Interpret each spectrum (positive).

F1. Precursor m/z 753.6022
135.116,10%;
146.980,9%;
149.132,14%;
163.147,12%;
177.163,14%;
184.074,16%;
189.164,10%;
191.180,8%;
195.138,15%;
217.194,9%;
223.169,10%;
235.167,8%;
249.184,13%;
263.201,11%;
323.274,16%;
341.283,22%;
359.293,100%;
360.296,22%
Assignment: The ion is C48H81O6+. Class: Steroids and steroid derivatives. Observed at 4.2 min.
Peaks: m/z 359.293 C24H39O2+ | m/z 341.283 C24H37O+ | m/z 323.274 C24H35+ | m/z 263.201 C17H27O2+ | m/z 249.184 C16H25O2+ | m/z 235.167 C15H23O2+ | m/z 223.169 C14H23O2+ | m/z 217.194 C16H25+ | m/z 195.138 C12H19O2+ | m/z 189.164 C14H21+ | m/z 177.163 C13H21+ | m/z 163.147 C12H19+ | m/z 149.132 C11H17+ | m/z 135.116 C10H15+

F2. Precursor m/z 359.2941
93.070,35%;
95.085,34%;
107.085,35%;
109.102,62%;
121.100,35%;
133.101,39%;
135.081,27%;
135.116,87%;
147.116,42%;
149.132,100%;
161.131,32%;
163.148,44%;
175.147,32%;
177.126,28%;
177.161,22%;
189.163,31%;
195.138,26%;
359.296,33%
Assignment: The ion is C24H39O2+. Class: Steroids and steroid derivatives. Observed at 4.2 min.
Peaks: m/z 359.296 precursor | m/z 195.138 C12H19O2+ loss of C12H20 | m/z 189.163 C14H21+ loss of C10H18O2 | m/z 177.126 C12H17O+ loss of C12H22O | m/z 175.147 C13H19+ loss of C11H20O2 | m/z 163.148 C12H19+ loss of C12H20O2 | m/z 161.131 C12H17+ loss of C12H22O2 | m/z 149.132 C11H17+ | m/z 147.116 C11H15+ | m/z 135.116 C10H15+ | m/z 133.101 C10H13+ | m/z 121.100 C9H13+ | m/z 107.085 C8H11+ | m/z 95.085 C7H11+ | m/z 93.070 C7H9+

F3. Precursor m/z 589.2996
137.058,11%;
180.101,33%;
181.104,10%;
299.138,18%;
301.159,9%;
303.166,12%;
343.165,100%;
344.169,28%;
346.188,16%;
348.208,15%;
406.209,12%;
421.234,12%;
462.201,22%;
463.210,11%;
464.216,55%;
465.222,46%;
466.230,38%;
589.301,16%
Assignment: Likely formula C33H40N4O6 ([M+H]+, ion C33H41N4O6+). Observed at 2.4 min.
Peaks: m/z 589.301 precursor | m/z 466.230 C26H32N3O5+ loss of C7H9NO | m/z 465.222 C26H31N3O5+• | m/z 464.216 C26H30N3O5+ loss of C7H11NO | m/z 463.210 C28H31O6+ loss of C5H10N4 | m/z 462.201 C26H28N3O5+ loss of C7H13NO | m/z 406.209 C24H28N3O3+ loss of C9H13NO3 | m/z 346.188 C22H24N3O+ | m/z 343.165 C19H23N2O4+ | m/z 301.159 C22H21O+ | m/z 299.138 C17H19N2O3+ | m/z 180.101 C10H14NO2+ | m/z 137.058 C6H7N3O+•
Structure candidates for C33H40N4O6 [M+H]+, most likely first: C=CC1=C(C)C(CC2=NC(=Cc3[nH]c(CC4NC(=O)C(C)=C4CC)c(C)c3CCC(=O)O)C(CCC(=O)O)=C2C)NC1=O: 0.50 | other: 0.50

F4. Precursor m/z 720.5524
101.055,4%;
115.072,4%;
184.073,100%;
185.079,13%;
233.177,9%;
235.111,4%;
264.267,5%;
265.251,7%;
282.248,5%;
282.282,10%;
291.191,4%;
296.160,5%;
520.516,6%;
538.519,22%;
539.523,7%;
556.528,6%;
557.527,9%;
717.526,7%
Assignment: phosphatidylcholine; PC 31:0; C39H78NO8P; [M+H]+. Only the total of carbons and double bonds is known. Observed at 7.2 min.
Peaks: m/z 557.527 C38H69O2+ loss of CH10NO6P | m/z 556.528 C34H70NO4+ loss of C5H9O4P | m/z 538.519 C34H68NO3+ loss of C5H11O5P | m/z 296.160 C12H27NO5P+ | m/z 265.251 C18H33O+ | m/z 264.267 C18H34N+ | m/z 235.111 C17H15O+ | m/z 184.073 C5H15NO4P+

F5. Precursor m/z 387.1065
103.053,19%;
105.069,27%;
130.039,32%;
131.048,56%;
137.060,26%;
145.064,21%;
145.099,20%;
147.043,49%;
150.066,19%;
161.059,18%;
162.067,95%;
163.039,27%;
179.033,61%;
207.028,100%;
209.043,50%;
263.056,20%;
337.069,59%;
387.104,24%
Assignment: Level 3: C20H18O8 | [M+H]+ | Cleomiscosin A or isomer | c12ccc(=O)oc1c1c(c(OC)c2)OC(c2ccc(O)c(OC)c2)C(CO)O1. Observed at 2.3 min.
Peaks: m/z 387.104 precursor | m/z 337.069 C19H13O6+ loss of CH6O2 | m/z 209.043 C10H9O5+ loss of C10H10O3 | m/z 207.028 C10H7O5+ loss of C10H12O3 | m/z 179.033 C9H7O4+ | m/z 163.039 C9H7O3+ | m/z 162.067 C10H10O2+• | m/z 161.059 C10H9O2+ | m/z 150.066 C9H10O2+• | m/z 147.043 C9H7O2+ | m/z 145.064 C10H9O+ | m/z 137.060 C8H9O2+ | m/z 131.048 C9H7O+ | m/z 105.069 C8H9+

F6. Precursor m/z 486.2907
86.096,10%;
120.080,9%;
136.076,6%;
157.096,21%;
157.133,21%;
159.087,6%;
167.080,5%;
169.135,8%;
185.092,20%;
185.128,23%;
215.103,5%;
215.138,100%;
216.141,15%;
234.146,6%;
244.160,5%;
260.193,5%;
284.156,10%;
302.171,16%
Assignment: Likely formula C22H39N5O7 ([M+H]+, ion C22H40N5O7+). Class: Polypeptides. Observed at 1.8 min.
Peaks: m/z 284.156 C8H22N5O6+ | m/z 215.138 C10H19N2O3+ | m/z 185.128 C9H17N2O2+ | m/z 185.092 C8H13N2O3+ | m/z 167.080 C8H11N2O2+ | m/z 159.087 C5H11N4O2+ | m/z 157.133 C8H17N2O+ | m/z 157.096 C7H13N2O2+ | m/z 136.076 C8H10NO+ | m/z 120.080 C8H10N+ | m/z 86.096 C5H12N+
Structure candidates for C22H39N5O7 [M+H]+, most likely first: CC(C)CC(N)C(=O)NC(C)C(=O)NC(CO)C(=O)N1CCCC1C(=O)NC(C(=O)O)C(C)C (in silico): 0.09 | CC(C)CC(NC(=O)C(C)N)C(=O)NC(CO)C(=O)N1CCCC1C(=O)NC(C(=O)O)C(C)C (in silico): 0.03 | other: 0.88

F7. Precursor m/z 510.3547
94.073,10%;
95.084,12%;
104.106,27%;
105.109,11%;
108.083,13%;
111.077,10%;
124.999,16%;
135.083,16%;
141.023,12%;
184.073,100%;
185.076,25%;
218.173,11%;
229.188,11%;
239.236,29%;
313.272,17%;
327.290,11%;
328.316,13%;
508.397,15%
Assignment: Level 3: LPC 17:0 | C25H52NO7P | [M+H]+. The spectrum gives chain length, not branching or attachment site. Observed at 4.1 min.
Peaks: m/z 327.290 C23H37N+• | m/z 313.272 C19H37O3+ loss of C6H16NO4P | m/z 239.236 C16H31O+ | m/z 218.173 C11H24NO3+ | m/z 184.073 C5H15NO4P+ | m/z 124.999 C2H6O4P+ | m/z 104.106 C5H14NO+

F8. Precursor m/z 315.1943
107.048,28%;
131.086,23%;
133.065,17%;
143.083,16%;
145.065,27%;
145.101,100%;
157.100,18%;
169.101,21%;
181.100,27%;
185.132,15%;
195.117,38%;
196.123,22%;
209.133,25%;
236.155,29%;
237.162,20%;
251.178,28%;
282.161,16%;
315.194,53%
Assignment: The ion is C20H27O3+. Observed at 2.4 min.
Peaks: m/z 315.194 precursor | m/z 282.161 C19H22O2+• | m/z 251.178 C19H23+ loss of CH2O2 + H2O | m/z 237.162 C18H21+ loss of C2H6O3 | m/z 236.155 C18H20+• | m/z 196.123 C15H16+• | m/z 195.117 C15H15+ loss of C5H12O3 | m/z 185.132 C14H17+ loss of C6H10O3 | m/z 181.100 C14H13+ loss of C6H14O3 | m/z 169.101 C13H13+ loss of C7H14O3 | m/z 157.100 C12H13+ loss of C8H14O3 | m/z 145.101 C11H13+ loss of C9H14O3 | m/z 145.065 C10H9O+ loss of C10H18O2 | m/z 133.065 C9H9O+ loss of C11H18O2 | m/z 131.086 C10H11+ loss of C10H16O3 | m/z 107.048 C7H7O+

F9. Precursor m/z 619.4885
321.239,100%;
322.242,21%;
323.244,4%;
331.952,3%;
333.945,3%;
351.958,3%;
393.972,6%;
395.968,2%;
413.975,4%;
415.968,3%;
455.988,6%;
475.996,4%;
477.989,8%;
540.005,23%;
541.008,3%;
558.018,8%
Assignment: The ion is C36H68NaO6+. Observed at 4.7 min.

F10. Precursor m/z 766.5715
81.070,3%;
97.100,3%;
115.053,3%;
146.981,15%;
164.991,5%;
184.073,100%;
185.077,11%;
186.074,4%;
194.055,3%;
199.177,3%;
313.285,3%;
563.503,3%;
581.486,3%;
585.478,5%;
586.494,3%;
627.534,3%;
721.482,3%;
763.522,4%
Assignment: The ion is C44H81NO7P+. Observed at 6.2 min.
Peaks: m/z 186.074 C8H12NO4+ | m/z 184.073 C5H15NO4P+

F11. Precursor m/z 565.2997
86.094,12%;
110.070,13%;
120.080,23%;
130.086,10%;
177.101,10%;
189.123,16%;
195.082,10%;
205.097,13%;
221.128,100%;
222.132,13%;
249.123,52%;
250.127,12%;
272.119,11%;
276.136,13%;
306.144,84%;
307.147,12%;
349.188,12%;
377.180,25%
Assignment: Likely formula C26H40N6O8 ([M+H]+, ion C26H41N6O8+). Observed at 1.9 min.
Peaks: m/z 377.180 C18H25N4O5+ loss of C8H16N2O3 | m/z 349.188 C19H27NO5+• | m/z 306.144 C15H20N3O4+ | m/z 249.123 C13H17N2O3+ | m/z 221.128 C12H17N2O2+ | m/z 205.097 C11H13N2O2+ | m/z 189.123 C8H17N2O3+ | m/z 177.101 C10H13N2O+ | m/z 130.086 C6H12NO2+ | m/z 120.080 C8H10N+ | m/z 110.070 C5H8N3+

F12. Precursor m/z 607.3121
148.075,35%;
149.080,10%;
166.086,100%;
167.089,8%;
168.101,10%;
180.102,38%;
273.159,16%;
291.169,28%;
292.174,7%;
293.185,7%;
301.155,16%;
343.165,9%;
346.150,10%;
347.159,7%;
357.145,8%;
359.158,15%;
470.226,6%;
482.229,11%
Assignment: Likely formula C33H42N4O7 ([M+H]+, ion C33H43N4O7+). Class: Tetrapyrroles and derivatives. Observed at 2.4 min.
Peaks: m/z 470.226 C25H32N3O6+ loss of C8H11NO | m/z 359.158 C19H23N2O5+ | m/z 347.159 C18H23N2O5+ | m/z 343.165 C19H23N2O4+ | m/z 301.155 C17H21N2O3+ | m/z 293.185 C16H25N2O3+ | m/z 291.169 C16H23N2O3+ | m/z 273.159 C16H21N2O2+ | m/z 180.102 C10H14NO2+ | m/z 168.101 C9H14NO2+ | m/z 166.086 C9H12NO2+ | m/z 148.075 C9H10NO+

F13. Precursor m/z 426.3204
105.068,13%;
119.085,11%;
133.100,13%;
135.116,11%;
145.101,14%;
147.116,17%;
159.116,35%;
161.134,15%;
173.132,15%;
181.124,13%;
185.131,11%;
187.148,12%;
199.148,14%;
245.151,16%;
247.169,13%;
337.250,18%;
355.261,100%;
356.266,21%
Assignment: Formula C24H40O5, ion [M+NH4]+. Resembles cholic acid (C12(C)CCC(O)CC1CC(O)C1C2CC(O)C2(C)C(C(C)CCC(=O)O)CCC12) but not peak for peak; possibly an isomer. Observed at 2.4 min.
Peaks: m/z 355.261 C24H35O2+ loss of H9NO3 | m/z 337.250 C24H33O+ loss of H11NO4 | m/z 199.148 C15H19+ | m/z 187.148 C14H19+ | m/z 185.131 C14H17+ | m/z 173.132 C13H17+ | m/z 159.116 C12H15+ | m/z 147.116 C11H15+ | m/z 145.101 C11H13+ | m/z 135.116 C10H15+ | m/z 133.100 C10H13+ | m/z 119.085 C9H11+

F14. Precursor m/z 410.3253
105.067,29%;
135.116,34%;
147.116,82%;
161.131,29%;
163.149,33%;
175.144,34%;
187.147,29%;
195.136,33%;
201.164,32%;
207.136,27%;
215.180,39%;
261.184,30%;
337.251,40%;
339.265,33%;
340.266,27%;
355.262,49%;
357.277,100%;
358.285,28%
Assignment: The ion is C24H44NO4+. Observed at 2.9 min.
Peaks: m/z 358.285 C24H38O2+• | m/z 357.277 C24H37O2+ loss of 2 H2O + NH3 | m/z 339.265 C24H35O+ loss of H9NO3 | m/z 207.136 C13H19O2+ | m/z 201.164 C15H21+ | m/z 195.136 C12H19O2+ | m/z 187.147 C14H19+ | m/z 147.116 C11H15+ | m/z 135.116 C10H15+

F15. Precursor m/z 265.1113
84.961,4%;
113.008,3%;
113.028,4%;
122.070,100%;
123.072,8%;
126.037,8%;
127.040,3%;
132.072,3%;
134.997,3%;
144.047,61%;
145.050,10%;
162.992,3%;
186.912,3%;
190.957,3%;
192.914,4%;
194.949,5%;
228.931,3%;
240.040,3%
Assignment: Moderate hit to Thiamine, c1(=N)[nH]c(C)ncc1C[n+]1csc(CCO)c1C; C12H17N4OS as [M]+. The formula is firmer than the structure. Observed at 0.3 min.
Peaks: m/z 144.047 C6H10NOS+ loss of C6H7N3 | m/z 126.037 C6H8NS+ loss of C6H9N3O | m/z 122.070 C6H8N3+ loss of C6H9NOS

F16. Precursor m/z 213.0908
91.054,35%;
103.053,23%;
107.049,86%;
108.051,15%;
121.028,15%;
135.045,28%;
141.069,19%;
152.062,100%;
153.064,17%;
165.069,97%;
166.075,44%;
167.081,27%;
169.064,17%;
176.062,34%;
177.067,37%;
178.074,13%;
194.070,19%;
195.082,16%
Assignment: The ion is C14H13O2+. Observed at 2.6 min.
Peaks: m/z 176.062 C14H8+• | m/z 169.064 C12H9O+ loss of C2H4O | m/z 165.069 C13H9+ loss of CH4O2 | m/z 152.062 C12H8+• | m/z 141.069 C11H9+ loss of C3H4O2 | m/z 121.028 C7H5O2+ loss of C7H8 | m/z 107.049 C7H7O+ loss of C7H6O | m/z 103.053 C8H7+ loss of C6H6O2 | m/z 91.054 C7H7+ loss of C7H6O2

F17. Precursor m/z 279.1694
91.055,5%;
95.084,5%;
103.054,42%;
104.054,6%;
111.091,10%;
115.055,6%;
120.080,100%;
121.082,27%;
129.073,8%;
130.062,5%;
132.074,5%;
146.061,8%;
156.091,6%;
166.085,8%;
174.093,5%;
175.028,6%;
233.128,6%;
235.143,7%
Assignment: Likely formula C15H22N2O3 ([M+H]+, ion C15H23N2O3+). Observed at 2.0 min.
Peaks: m/z 235.143 C13H19N2O2+ loss of C2H4O | m/z 233.128 C13H17N2O2+ loss of C2H6O | m/z 166.085 C9H12NO2+ loss of C6H11NO | m/z 120.080 C8H10N+ loss of C7H13NO3 | m/z 111.091 C6H11N2+ loss of C9H12O3 | m/z 103.054 C8H7+ loss of C7H16N2O3
Structure candidates for C15H22N2O3 [M+H]+, most likely first: 2-(pentylcarbamoylamino)-3-phenylpropanoic acid, CCCCCNC(=O)NC(Cc1ccccc1)C(=O)O: 0.08 | 2-(pentan-3-ylcarbamoylamino)-3-phenylpropanoic acid, CCC(CC)NC(=O)NC(Cc1ccccc1)C(=O)O: 0.04 | 2-(6-aminohexanoylamino)-3-phenylpropanoic acid, NCCCCCC(=O)NC(Cc1ccccc1)C(=O)O (in silico): 0.04 | 2-(pentan-2-ylcarbamoylamino)-3-phenylpropanoic acid, CCCC(C)NC(=O)NC(Cc1ccccc1)C(=O)O: 0.04 | other: 0.80

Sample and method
Species: Mus musculus
Acquired on: impact
Material: feces
Genotype: ApoE knockout
Title: ApoE-Knockout Mice Hypoxia Antibiotics
